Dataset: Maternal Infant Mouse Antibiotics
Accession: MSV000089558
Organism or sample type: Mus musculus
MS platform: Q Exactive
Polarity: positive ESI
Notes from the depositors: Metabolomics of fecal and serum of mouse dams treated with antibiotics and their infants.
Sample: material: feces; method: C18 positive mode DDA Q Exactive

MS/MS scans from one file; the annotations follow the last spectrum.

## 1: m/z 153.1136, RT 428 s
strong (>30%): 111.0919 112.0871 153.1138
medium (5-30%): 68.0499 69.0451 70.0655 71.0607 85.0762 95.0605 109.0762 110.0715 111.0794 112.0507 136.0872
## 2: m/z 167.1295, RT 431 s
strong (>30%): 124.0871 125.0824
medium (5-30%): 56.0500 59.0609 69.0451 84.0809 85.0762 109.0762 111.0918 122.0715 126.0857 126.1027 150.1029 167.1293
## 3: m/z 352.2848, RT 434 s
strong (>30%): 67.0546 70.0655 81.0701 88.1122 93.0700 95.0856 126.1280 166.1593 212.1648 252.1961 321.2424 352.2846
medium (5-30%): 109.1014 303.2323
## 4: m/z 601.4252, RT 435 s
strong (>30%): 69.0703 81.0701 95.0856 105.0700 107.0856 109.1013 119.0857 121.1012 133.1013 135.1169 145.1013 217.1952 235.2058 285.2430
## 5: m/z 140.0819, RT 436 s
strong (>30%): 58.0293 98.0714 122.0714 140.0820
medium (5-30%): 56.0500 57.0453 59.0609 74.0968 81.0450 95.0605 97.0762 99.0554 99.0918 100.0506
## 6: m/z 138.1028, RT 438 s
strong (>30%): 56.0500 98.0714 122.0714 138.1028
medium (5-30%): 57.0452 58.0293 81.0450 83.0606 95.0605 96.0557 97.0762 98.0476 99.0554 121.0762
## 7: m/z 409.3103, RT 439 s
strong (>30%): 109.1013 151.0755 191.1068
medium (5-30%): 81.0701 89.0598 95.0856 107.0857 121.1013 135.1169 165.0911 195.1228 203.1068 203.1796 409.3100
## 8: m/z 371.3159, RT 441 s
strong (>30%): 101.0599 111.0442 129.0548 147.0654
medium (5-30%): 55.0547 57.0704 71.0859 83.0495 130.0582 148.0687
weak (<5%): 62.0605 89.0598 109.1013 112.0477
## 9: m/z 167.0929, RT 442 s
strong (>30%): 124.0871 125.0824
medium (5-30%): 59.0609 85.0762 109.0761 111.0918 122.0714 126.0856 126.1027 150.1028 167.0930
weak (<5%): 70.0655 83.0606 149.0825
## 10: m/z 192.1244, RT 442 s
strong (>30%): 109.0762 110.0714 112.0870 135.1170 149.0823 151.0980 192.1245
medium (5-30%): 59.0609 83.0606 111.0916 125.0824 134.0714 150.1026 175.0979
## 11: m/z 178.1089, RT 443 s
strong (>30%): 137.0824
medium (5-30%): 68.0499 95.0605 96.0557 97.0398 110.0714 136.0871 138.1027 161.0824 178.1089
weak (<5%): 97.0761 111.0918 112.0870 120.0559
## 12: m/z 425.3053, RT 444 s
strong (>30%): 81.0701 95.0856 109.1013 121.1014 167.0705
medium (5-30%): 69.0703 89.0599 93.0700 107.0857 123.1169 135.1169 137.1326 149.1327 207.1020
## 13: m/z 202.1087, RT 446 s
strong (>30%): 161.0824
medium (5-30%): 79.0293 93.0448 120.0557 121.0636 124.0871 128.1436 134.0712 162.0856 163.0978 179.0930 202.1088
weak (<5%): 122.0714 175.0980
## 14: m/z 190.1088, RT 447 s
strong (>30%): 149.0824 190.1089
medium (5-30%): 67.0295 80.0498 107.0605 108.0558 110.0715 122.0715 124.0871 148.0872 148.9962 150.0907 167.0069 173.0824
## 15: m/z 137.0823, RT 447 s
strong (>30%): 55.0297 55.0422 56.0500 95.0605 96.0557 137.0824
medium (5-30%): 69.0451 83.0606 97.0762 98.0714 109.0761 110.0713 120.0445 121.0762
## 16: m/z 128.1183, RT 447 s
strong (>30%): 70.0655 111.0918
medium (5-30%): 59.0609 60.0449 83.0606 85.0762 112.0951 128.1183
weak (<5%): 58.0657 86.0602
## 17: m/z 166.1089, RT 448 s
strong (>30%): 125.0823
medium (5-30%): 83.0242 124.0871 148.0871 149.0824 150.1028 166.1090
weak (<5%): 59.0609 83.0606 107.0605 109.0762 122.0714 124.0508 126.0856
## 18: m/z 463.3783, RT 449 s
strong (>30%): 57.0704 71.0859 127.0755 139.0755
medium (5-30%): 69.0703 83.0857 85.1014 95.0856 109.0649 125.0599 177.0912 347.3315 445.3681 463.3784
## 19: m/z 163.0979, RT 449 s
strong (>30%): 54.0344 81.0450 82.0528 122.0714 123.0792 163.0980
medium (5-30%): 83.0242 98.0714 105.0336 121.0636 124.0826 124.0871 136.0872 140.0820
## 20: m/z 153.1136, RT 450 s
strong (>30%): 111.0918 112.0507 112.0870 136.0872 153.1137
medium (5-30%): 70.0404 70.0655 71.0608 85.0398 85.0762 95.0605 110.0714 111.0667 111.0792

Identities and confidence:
1 (153.1136): Peaks explained: 112.0871 C5H10N3+, 111.0919 C6H11N2+. Ion formula C7H13N4+; adduct and structure open. (p = 0.98)
2 (167.1295): Ion formula C8H15N4+; adduct and structure open.
3 (352.2848): Ion formula C21H38NO3+; adduct and structure open.
4 (601.4252): Fragments: 235.2058 C16H27O+, 145.1013 C11H13+, 119.0857 C9H11+, 107.0856 C8H11+. Ion formula C40H57O4+; adduct and structure open. Likely class: Prenol lipids. (p = 1.00)
5 (140.0819): Ion formula C6H10N3O+; adduct and structure open. Likely class: Organonitrogen compounds.
6 (138.1028): Ion formula C7H12N3+; adduct and structure open.
7 (409.3103): Assigned ions: 191.1068 C12H15O2+, 151.0755 C9H11O2+, 109.1013 C8H13+, 81.0701 C6H9+. Ion formula C28H41O2+; adduct and structure open. Likely class: Prenol lipids. (p = 0.97)
8 (371.3159): Fragment formulas: 147.0654 C6H11O4+, 129.0548 C6H9O3+, 111.0442 C6H7O2+, 101.0599 C5H9O2+. [M+H]+, C22H42O4, CCCCC(CC)COC(=O)CCCCC(=O)OCC(CC)CCCC, Di(2-ethylhexyl) adipate [level 2] Isomers are not excluded. Belongs to Fatty Acyls.
9 (167.0929): Ion formula C7H11N4O+; adduct and structure open. Likely class: Organonitrogen compounds. (p = 0.98)
10 (192.1244): Fragments: 151.0980 C7H11N4+, 149.0823 C7H9N4+, 110.0714 C5H8N3+. Ion formula C9H14N5+; adduct and structure open. (p = 0.98)
11 (178.1089): Ion formula C8H12N5+; adduct and structure open.
12 (425.3053): Ion formula C28H41O3+; adduct and structure open. Likely class: Prenol lipids.
13 (202.1087): Fragment formulas: 161.0824 C8H9N4+, 120.0557 C6H6N3+. Ion formula C10H12N5+; adduct and structure open. (p = 0.98)
14 (190.1088): Fragment formulas: 149.0824 C7H9N4+, 148.0872 C8H10N3+, 108.0558 C5H6N3+, 107.0605 C6H7N2+, 80.0498 C5H6N+, 67.0295 C3H3N2+. Ion formula C9H12N5+; adduct and structure open. (p = 0.99)
15 (137.0823): Peaks explained: 96.0557 C4H6N3+, 56.0500 C3H6N+, 55.0297 C2H3N2+. Ion formula C6H9N4+; adduct and structure open. (p = 0.96)
16 (128.1183): Fragment formulas: 111.0918 C6H11N2+, 85.0762 C4H9N2+, 70.0655 C4H8N+. Ion formula C6H14N3+; adduct and structure open. (p = 1.00).
Chance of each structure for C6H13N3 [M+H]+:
2-(2-methyl-4,5-dihydroimidazol-1-yl)ethanamine, CC1=NCCN1CCN (0.10)
something else (0.90)
17 (166.1089): Peaks explained: 149.0824 C7H9N4+, 125.0823 C5H9N4+, 124.0871 C6H10N3+, 122.0714 C6H8N3+, 109.0762 C6H9N2+, 83.0606 C4H7N2+. Ion formula C7H12N5+; adduct and structure open. (p = 1.00)
18 (463.3783): Peaks explained: 445.3681 C29H49O3+, 139.0755 C8H11O2+, 127.0755 C7H11O2+, 85.1014 C6H13+, 71.0859 C5H11+, 57.0704 C4H9+. Ion formula C29H51O4+; adduct and structure open. (p = 0.92)
19 (163.0979): Ion formula C8H11N4+; adduct and structure open.
20 (153.1136): Fragments: 112.0870 C5H10N3+, 111.0918 C6H11N2+. Ion formula C7H13N4+; adduct and structure open. (p = 0.99)
